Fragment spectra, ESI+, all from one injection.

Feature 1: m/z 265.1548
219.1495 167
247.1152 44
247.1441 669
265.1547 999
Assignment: C14H21N2O3+; most likely C14H20N2O3 as [M+H]+. No structure assigned. Confidence 0.95. It comes off at 184 s.
Peak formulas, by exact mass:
265.1547 precursor
247.1441 C14H19N2O2+ (loss of H2O)
219.1495 C13H19N2O+ (loss of CH2O2)

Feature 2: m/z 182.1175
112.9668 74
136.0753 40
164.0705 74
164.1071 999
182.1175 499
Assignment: C10H16NO2+; most likely C10H15NO2 as [M+H]+. No structure assigned. Confidence 0.96. It comes off at 186 s.
Peak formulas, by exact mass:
182.1175 precursor
164.1071 C10H14NO+ (loss of H2O)

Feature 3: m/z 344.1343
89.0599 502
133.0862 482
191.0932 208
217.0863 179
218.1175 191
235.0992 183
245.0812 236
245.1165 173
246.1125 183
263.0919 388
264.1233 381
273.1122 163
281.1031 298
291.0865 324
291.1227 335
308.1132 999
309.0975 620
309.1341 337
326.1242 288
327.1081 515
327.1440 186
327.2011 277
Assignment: Composition C15H22NO8+; not identified further. Confidence 1.00. It comes off at 187 s.
Peak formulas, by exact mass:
327.1081 C15H19O8+ (loss of NH3)
326.1242 C15H20NO7+ (loss of H2O)
309.0975 C15H17O7+ (loss of H2O + NH3)
308.1132 C15H18NO6+ (loss of 2 H2O)
291.0865 C15H15O6+ (loss of 2 H2O + NH3)
281.1031 C14H17O6+ (loss of CH5NO2)
264.1233 C14H18NO4+ (loss of CH4O4)
263.0919 C14H15O5+ (loss of CH7NO3)
246.1125 C14H16NO3+ (loss of CH6O5)
245.0812 C14H13O4+ (loss of CH9NO4)
218.1175 C13H16NO2+
217.0863 C13H13O3+
133.0862 C6H13O3+
89.0599 C4H9O2+

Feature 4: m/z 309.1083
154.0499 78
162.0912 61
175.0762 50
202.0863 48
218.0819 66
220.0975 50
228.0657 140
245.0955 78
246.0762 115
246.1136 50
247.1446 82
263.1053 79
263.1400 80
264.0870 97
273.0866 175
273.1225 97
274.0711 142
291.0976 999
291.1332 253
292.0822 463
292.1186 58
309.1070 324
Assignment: Tentative composition C14H17N2O6+. Confidence 0.89. It comes off at 189 s.
Peak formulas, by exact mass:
309.1070 precursor
292.0822 C14H14NO6+ (loss of NH3)
291.0976 C14H15N2O5+ (loss of H2O)
274.0711 C14H12NO5+ (loss of H2O + NH3)
273.0866 C14H13N2O4+ (loss of 2 H2O)
264.0870 C13H14NO5+ (loss of CH3NO)
246.0762 C13H12NO4+ (loss of CH5NO2)
228.0657 C13H10NO3+ (loss of CH7NO3)
220.0975 C12H14NO3+ (loss of C2H3NO3)
218.0819 C12H12NO3+ (loss of C2H5NO3)
202.0863 C12H12NO2+
175.0762 C11H11O2+
162.0912 C10H12NO+
154.0499 C7H8NO3+

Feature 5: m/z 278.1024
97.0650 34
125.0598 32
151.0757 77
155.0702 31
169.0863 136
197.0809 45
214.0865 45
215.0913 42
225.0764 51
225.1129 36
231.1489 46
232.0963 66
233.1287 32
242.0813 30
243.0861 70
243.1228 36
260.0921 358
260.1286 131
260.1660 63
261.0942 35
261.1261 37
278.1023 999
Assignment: Composition C14H16NO5+; not identified further. Confidence 0.91. It comes off at 191 s.
Peak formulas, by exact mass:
278.1023 precursor
260.0921 C14H14NO4+ (loss of H2O)
242.0813 C14H12NO3+ (loss of 2 H2O)
232.0963 C13H14NO3+ (loss of CH2O2)
225.0764 C11H13O5+ (loss of C3H3N)
214.0865 C13H12NO2+ (loss of CH2O2 + H2O)
197.0809 C10H13O4+ (loss of C4H3NO)
169.0863 C9H13O3+
155.0702 C8H11O3+
151.0757 C9H11O2+
125.0598 C7H9O2+
97.0650 C6H9O+

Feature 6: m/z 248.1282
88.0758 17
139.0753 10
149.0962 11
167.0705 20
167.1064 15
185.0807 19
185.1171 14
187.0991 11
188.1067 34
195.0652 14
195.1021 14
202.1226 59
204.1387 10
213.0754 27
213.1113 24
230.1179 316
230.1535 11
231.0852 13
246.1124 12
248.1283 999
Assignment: Composition C14H18NO3+; not identified further. Confidence 0.99. It comes off at 191 s.
Peak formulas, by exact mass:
248.1283 precursor
230.1179 C14H16NO2+ (loss of H2O)
202.1226 C13H16NO+ (loss of CH2O2)
195.1021 C11H15O3+ (loss of C3H3N)
188.1067 C12H14NO+ (loss of C2H4O2)
167.1064 C10H15O2+ (loss of C4H3NO)
167.0705 C9H11O3+ (loss of C5H7N)
88.0758 C4H10NO+

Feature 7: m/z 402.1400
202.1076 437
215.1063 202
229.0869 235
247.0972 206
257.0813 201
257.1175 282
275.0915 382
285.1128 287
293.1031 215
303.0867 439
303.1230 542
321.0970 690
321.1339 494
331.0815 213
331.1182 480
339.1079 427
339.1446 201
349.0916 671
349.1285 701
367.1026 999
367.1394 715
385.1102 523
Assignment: Composition C17H24NO10+; not identified further. Confidence 0.99. It comes off at 193 s.
Peak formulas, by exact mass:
367.1026 C17H19O9+ (loss of H2O + NH3)
349.0916 C17H17O8+ (loss of 2 H2O + NH3)
339.1079 C16H19O8+ (loss of CH5NO2)
331.0815 C17H15O7+ (loss of H9NO3)
321.0970 C16H17O7+ (loss of CH7NO3)
303.0867 C16H15O6+ (loss of CH9NO4)
293.1031 C15H17O6+
275.0915 C15H15O5+
257.1175 C16H17O3+
257.0813 C15H13O4+
247.0972 C14H15O4+
229.0869 C14H13O3+
215.1063 C14H15O2+
202.1076 C9H16NO4+

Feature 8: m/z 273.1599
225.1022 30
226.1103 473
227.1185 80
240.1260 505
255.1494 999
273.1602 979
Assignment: C16H21N2O2+; most likely C16H20N2O2 as [M+H]+. No structure assigned. Confidence 0.96. It comes off at 193 s.
Peak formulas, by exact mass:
273.1602 precursor
255.1494 C16H19N2O+ (loss of H2O)
240.1260 C15H16N2O+•
227.1185 C14H15N2O+ (loss of C2H6O)
226.1103 C14H14N2O+•

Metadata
Source given for the study: environmental samples
Mass spectrometer: Q Exactive
Setting: coral reef
Material: reef water dissolved organic matter
Project: Moorea2021 Diel PearlJam Recharge
